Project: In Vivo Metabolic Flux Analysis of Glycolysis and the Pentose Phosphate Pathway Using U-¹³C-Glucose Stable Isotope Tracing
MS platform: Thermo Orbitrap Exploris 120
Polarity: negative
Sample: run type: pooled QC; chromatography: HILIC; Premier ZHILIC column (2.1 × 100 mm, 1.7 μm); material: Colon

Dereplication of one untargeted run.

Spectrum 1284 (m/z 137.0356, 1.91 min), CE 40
[93.0459 : 1.00 (C5H5N2- (loss of CO2)) / 137.0363 : 0.26 (C6H5N2O2- (precursor)) / 93.0346 : 0.13 / 79.9577 : 0.10 / 80.9654 : 0.10 / 111.9109 : 0.04 / 93.8649 : 0.03]
ID: C6H5N2O2-; most likely C6H6N2O2 as [M-H]-. No structure assigned. (p = 0.93).
Chance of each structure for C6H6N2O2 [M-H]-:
- Urocanic acid, O=C(O)C=Cc1cnc[nH]1 (0.18)
- 2-aminonicotinic acid, Nc1ncccc1C(=O)O (0.08)
- 6-aminonicotinic acid, Nc1ccc(C(=O)O)cn1 (0.03)
- none of these (0.71)

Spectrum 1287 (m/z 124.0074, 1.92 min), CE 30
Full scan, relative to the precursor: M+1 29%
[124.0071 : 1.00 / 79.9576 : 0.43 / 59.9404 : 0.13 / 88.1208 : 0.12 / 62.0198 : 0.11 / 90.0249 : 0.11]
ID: No annotation.

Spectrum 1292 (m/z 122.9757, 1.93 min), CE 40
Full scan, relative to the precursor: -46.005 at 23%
[122.9760 : 1.00 (C2H3O4S- (precursor)) / 79.9575 : 0.90 / 94.9809 : 0.62 (CH3O3S- (loss of CO)) / 77.0337 : 0.07 / 83.0795 : 0.07]
ID: Composition C2H3O4S-; not identified further. (p = 0.90)

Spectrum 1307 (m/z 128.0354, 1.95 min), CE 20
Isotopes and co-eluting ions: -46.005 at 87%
[128.0340 : 1.00 (C5H6NO3- (precursor)) / 85.0297 : 0.23 (C4H5O2- (loss of HNCO)) / 57.0347 : 0.17 (C3H5O- (loss of C2HNO2)) / 74.0836 : 0.10 / 123.9366 : 0.09]
ID: Composition C5H6NO3-; not identified further. (p = 1.00)

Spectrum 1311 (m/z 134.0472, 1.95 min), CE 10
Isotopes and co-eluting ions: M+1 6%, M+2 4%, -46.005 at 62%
[134.0473 : 1.00 (C5H4N5- (precursor)) / 107.0238 : 0.02 / 107.0370 : 0.01 (C4H3N4- (loss of HCN)) / 71.0640 : 0.01]
ID: Composition C5H4N5-; not identified further. (p = 1.00)

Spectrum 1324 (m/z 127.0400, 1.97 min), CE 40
[127.0404 : 1.00 (C6H7O3- (precursor)) / 85.0296 : 0.67 (C4H5O2- (loss of C2H2O)) / 83.0501 : 0.23 (C5H7O- (loss of CO2)) / 109.0295 : 0.17 (C6H5O2- (loss of H2O)) / 81.0347 : 0.12 (C5H5O- (loss of CH2O2))]
ID: Composition C6H7O3-; not identified further. (p = 1.00)

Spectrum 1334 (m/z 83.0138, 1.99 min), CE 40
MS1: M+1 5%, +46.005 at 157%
[83.0131 : 1.00 (C4H3O2- (precursor)) / 55.0191 : 0.48 (C3H3O- (loss of CO)) / 58.0754 : 0.18]
ID: Composition C4H3O2-; not identified further. May be an in-source fragment. (p = 0.94)

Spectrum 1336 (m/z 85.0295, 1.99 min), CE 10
[85.0296 : 1.00 (C4H5O2- (precursor)) / 57.0346 : 0.39 (C3H5O- (loss of CO)) / 55.0190 : 0.17 (C3H3O- (loss of CH2O)) / 57.9933 : 0.10]
ID: C4H5O2-; most likely C4H6O2 as [M-H]-. No structure assigned. (p = 0.99).
Chance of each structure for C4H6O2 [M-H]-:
- Methacrylic acid, C=C(C)C(=O)O (0.33)
- Crotonic acid, CC=CC(=O)O (0.14)
- none of these (0.53)

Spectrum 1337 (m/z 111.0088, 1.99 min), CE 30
[83.0139 : 1.00 (C4H3O2- (loss of CO)) / 111.0093 : 0.52 (C5H3O3- (precursor)) / 55.0190 : 0.41 (C3H3O- (loss of C2O2)) / 68.0257 : 0.04 / 71.9990 : 0.04]
ID: C5H3O3-; most likely C5H4O3 as [M-H]-. No structure assigned. (p = 0.98).
Chance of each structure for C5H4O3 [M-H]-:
- 3-hydroxy-2H-pyran-2-one, O=c1occcc1O (0.13)
- 2-hydroxyfuran-3-carbaldehyde, O=Cc1ccoc1O (0.06)
- 5-hydroxyfuran-2-carbaldehyde, O=Cc1ccc(O)o1 (0.06)
- 3-hydroxyfuran-2-carbaldehyde, O=Cc1occc1O (0.04)
- 5-hydroxycyclopent-3-ene-1,2-dione, O=C1C=CC(O)C1=O (in silico) (0.04)
- none of these (0.67)

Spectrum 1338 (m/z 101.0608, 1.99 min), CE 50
[101.0609 : 1.00 (C5H9O2- (precursor)) / 55.0190 : 0.44 (C3H3O- (loss of C2H6O)) / 59.0140 : 0.18 (C2H3O2- (loss of C3H6))]
ID: C5H9O2-; most likely C5H10O2 as [M-H]-. No structure assigned. (p = 0.92).
Chance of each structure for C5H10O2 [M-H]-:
- Propyl acetate, CCCOC(C)=O (0.12)
- none of these (0.88)

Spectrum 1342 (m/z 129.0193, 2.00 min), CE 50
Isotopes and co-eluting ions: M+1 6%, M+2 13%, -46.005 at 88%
[57.0346 : 1.00 (C3H5O- (loss of C2O3)) / 67.0190 : 0.84 (C4H3O- (loss of CH2O3)) / 85.0296 : 0.45 (C4H5O2- (loss of CO2)) / 129.0194 : 0.24 (C5H5O4- (precursor)) / 55.0190 : 0.22 (C3H3O- (loss of C2H2O3)) / 59.0144 : 0.13 (C2H3O2- (loss of C3H2O2))]
ID: Composition C5H5O4-; not identified further. (p = 1.00)

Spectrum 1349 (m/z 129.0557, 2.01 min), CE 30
[57.0346 : 1.00 (C3H5O- (loss of C3H4O2)) / 67.0191 : 0.52 (C4H3O- (loss of C2H6O2)) / 85.0297 : 0.28 (C4H5O2- (loss of C2H4O)) / 129.0562 : 0.17 (C6H9O3- (precursor)) / 55.0190 : 0.11 (C3H3O- (loss of C3H6O2)) / 123.8850 : 0.08 / 74.9198 : 0.08]
ID: Composition C6H9O3-; not identified further. (p = 1.00)

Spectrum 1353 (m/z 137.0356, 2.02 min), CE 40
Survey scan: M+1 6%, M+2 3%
[93.0458 : 1.00 (C5H5N2- (loss of CO2)) / 137.0359 : 0.26 (C6H5N2O2- (precursor)) / 79.9576 : 0.08 / 66.0352 : 0.05 (C4H4N- (loss of C2HNO2))]
ID: C6H5N2O2-; most likely C6H6N2O2 as [M-H]-. No structure assigned. (p = 0.98).
Chance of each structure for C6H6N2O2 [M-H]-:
- 2-aminonicotinic acid, Nc1ncccc1C(=O)O (0.25)
- 6-aminonicotinic acid, Nc1ccc(C(=O)O)cn1 (0.06)
- Urocanic acid, O=C(O)C=Cc1cnc[nH]1 (0.05)
- none of these (0.64)

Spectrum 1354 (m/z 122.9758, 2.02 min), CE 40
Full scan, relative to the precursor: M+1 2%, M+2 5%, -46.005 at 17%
[79.9574 : 1.00 / 122.9759 : 0.77 (C2H3O4S- (precursor)) / 94.9809 : 0.43 (CH3O3S- (loss of CO)) / 91.0381 : 0.07]
ID: Composition C2H3O4S-; not identified further. (p = 0.95)

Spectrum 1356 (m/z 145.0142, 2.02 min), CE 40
[71.0139 : 1.00 (C3H3O2- (loss of C2H2O3)) / 87.0086 : 0.73 (C3H3O3- (loss of C2H2O2)) / 115.0038 : 0.71 (C4H3O4- (loss of CH2O)) / 145.0147 : 0.71 (C5H5O5- (precursor)) / 59.0138 : 0.24 (C2H3O2- (loss of C3H2O3)) / 66.0100 : 0.20 / 55.0190 : 0.17 (C3H3O- (loss of C2H2O4)) / 83.0139 : 0.14 (C4H3O2- (loss of CH2O3)) / 74.0250 : 0.12]
ID: Composition C5H5O5-; not identified further. (p = 1.00)

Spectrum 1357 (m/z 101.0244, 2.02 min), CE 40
[55.0191 : 1.00 (C3H3O- (loss of CH2O2)) / 59.0140 : 0.40 (C2H3O2- (loss of C2H2O))]
ID: Composition C4H5O3-; not identified further. (p = 1.00)

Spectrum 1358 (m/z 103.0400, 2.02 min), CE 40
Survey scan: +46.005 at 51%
[59.0138 : 1.00 (C2H3O2- (loss of C2H4O)) / 76.0065 : 0.33 / 57.0346 : 0.19 (C3H5O- (loss of CH2O2)) / 103.0405 : 0.17 (C4H7O3- (precursor)) / 73.0291 : 0.16 (C3H5O2- (loss of CH2O)) / 52.0820 : 0.15]
ID: Composition C4H7O3-; not identified further. Likely class: Organooxygen compounds. (p = 1.00)

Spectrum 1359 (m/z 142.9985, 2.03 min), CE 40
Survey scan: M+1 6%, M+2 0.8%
[142.9988 : 1.00 (C5H3O5- (precursor)) / 124.9879 : 0.24 / 71.0139 : 0.24 (C3H3O2- (loss of C2O3)) / 53.0033 : 0.14 (C3HO- (loss of C2H2O4)) / 112.9880 : 0.12 (C4HO4- (loss of CH2O)) / 59.0138 : 0.10 (C2H3O2- (loss of C3O3)) / 96.9934 : 0.09 (C4HO3- (loss of CH2O2)) / 140.9830 : 0.06 / 87.0089 : 0.05 (C3H3O3- (loss of C2O2)) / 98.9546 : 0.03]
ID: Composition C5H3O5-; not identified further. (p = 1.00)

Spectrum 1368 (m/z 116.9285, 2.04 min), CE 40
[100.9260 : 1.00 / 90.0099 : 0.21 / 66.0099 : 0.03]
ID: No confident match or formula.

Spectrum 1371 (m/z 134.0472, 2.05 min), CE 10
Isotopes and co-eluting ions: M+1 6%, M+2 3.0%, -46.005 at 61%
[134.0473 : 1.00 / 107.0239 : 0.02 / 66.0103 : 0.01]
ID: Composition C5H4N5-; not identified further. (p = 1.00)

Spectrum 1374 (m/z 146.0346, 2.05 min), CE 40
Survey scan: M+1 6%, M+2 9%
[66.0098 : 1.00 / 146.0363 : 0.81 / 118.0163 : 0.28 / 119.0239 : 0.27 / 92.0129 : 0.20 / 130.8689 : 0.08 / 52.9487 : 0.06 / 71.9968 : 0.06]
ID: Unassigned.

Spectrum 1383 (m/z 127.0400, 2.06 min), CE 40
[127.0403 : 1.00 (C6H7O3- (precursor)) / 85.0295 : 0.60 (C4H5O2- (loss of C2H2O)) / 81.0347 : 0.19 (C5H5O- (loss of CH2O2)) / 83.0503 : 0.19 (C5H7O- (loss of CO2)) / 109.0298 : 0.18 (C6H5O2- (loss of H2O)) / 99.0454 : 0.14 (C5H7O2- (loss of CO)) / 57.0345 : 0.08 (C3H5O- (loss of C3H2O2)) / 110.8840 : 0.07 / 63.9237 : 0.05]
ID: Composition C6H7O3-; not identified further. (p = 1.00)

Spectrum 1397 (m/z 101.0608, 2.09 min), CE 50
[101.0608 : 1.00 (C5H9O2- (precursor)) / 55.0191 : 0.26 (C3H3O- (loss of C2H6O)) / 59.0139 : 0.16 (C2H3O2- (loss of C3H6))]
ID: C5H9O2-; most likely C5H10O2 as [M-H]-. No structure assigned. (p = 0.92).
Chance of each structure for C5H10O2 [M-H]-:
- Propyl acetate, CCCOC(C)=O (0.12)
- none of these (0.88)

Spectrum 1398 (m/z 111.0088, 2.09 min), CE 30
[83.0138 : 1.00 (C4H3O2- (loss of CO)) / 111.0093 : 0.60 (C5H3O3- (precursor)) / 55.0188 : 0.48 (C3H3O- (loss of C2O2)) / 68.0256 : 0.13 / 55.9437 : 0.10]
ID: C5H3O3-; most likely C5H4O3 as [M-H]-. No structure assigned. (p = 0.98).
Chance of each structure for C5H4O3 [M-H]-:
- 3-hydroxy-2H-pyran-2-one, O=c1occcc1O (0.13)
- 2-hydroxyfuran-3-carbaldehyde, O=Cc1ccoc1O (0.06)
- 5-hydroxyfuran-2-carbaldehyde, O=Cc1ccc(O)o1 (0.06)
- 3-hydroxyfuran-2-carbaldehyde, O=Cc1occc1O (0.04)
- 5-hydroxycyclopent-3-ene-1,2-dione, O=C1C=CC(O)C1=O (in silico) (0.04)
- none of these (0.67)

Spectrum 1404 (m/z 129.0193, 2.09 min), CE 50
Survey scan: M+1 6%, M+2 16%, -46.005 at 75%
[57.0346 : 1.00 (C3H5O- (loss of C2O3)) / 67.0190 : 0.89 (C4H3O- (loss of CH2O3)) / 129.0191 : 0.25 (C5H5O4- (precursor)) / 85.0297 : 0.25 (C4H5O2- (loss of CO2)) / 68.0911 : 0.21]
ID: Composition C5H5O4-; not identified further. (p = 1.00)

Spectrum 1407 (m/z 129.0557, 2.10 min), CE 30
[57.0346 : 1.00 (C3H5O- (loss of C3H4O2)) / 67.0190 : 0.52 (C4H3O- (loss of C2H6O2)) / 85.0295 : 0.23 (C4H5O2- (loss of C2H4O)) / 129.0564 : 0.13 (C6H9O3- (precursor)) / 50.8977 : 0.10 / 65.9545 : 0.10 / 71.0138 : 0.09 (C3H3O2- (loss of C3H6O)) / 116.9483 : 0.09 / 119.0724 : 0.09]
ID: Composition C6H9O3-; not identified further. (p = 1.00)

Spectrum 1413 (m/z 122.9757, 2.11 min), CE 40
[79.9573 : 1.00 / 122.9758 : 0.96 (C2H3O4S- (precursor)) / 94.9809 : 0.64 (CH3O3S- (loss of CO))]
ID: C2H3O4S-; most likely C2H4O4S as [M-H]-. No structure assigned. Likely class: Organic sulfonic acids and derivatives. (p = 0.99).
Chance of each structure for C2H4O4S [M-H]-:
- Sulfoacetaldehyde, O=CCS(=O)(=O)O (0.48)
- oxirane-2-sulfonic acid, O=S(=O)(O)C1CO1 (0.04)
- none of these (0.48)

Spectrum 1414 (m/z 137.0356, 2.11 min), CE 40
[93.0459 : 1.00 (C5H5N2- (loss of CO2)) / 137.0357 : 0.24 (C6H5N2O2- (precursor)) / 79.9577 : 0.10 / 66.0351 : 0.05 (C4H4N- (loss of C2HNO2)) / 66.0099 : 0.04]
ID: C6H5N2O2-; most likely C6H6N2O2 as [M-H]-. No structure assigned. (p = 0.99).
Chance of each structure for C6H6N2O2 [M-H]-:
- 2-aminonicotinic acid, Nc1ncccc1C(=O)O (0.25)
- 4-aminonicotinic acid, Nc1ccncc1C(=O)O (0.04)
- 3-Aminopicolinic acid, Nc1cccnc1C(=O)O (0.04)
- none of these (0.67)

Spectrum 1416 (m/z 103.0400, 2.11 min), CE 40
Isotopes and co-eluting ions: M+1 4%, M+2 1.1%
[103.0402 : 1.00 (C4H7O3- (precursor)) / 57.0347 : 0.76 (C3H5O- (loss of CH2O2)) / 59.0139 : 0.19 (C2H3O2- (loss of C2H4O)) / 85.0295 : 0.05 (C4H5O2- (loss of H2O))]
ID: Composition C4H7O3-; not identified further. (p = 1.00)

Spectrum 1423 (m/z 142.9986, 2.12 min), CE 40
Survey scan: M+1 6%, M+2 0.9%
[142.9988 : 1.00 (C5H3O5- (precursor)) / 124.9883 : 0.27 / 71.0138 : 0.19 (C3H3O2- (loss of C2O3)) / 53.0033 : 0.15 (C3HO- (loss of C2H2O4)) / 112.9881 : 0.10 (C4HO4- (loss of CH2O)) / 96.9934 : 0.07 (C4HO3- (loss of CH2O2)) / 140.9827 : 0.06 / 59.0139 : 0.05 (C2H3O2- (loss of C3O3)) / 87.0090 : 0.04 (C3H3O3- (loss of C2O2)) / 115.0042 : 0.02 (C4H3O4- (loss of CO))]
ID: Composition C5H3O5-; not identified further. (p = 1.00)
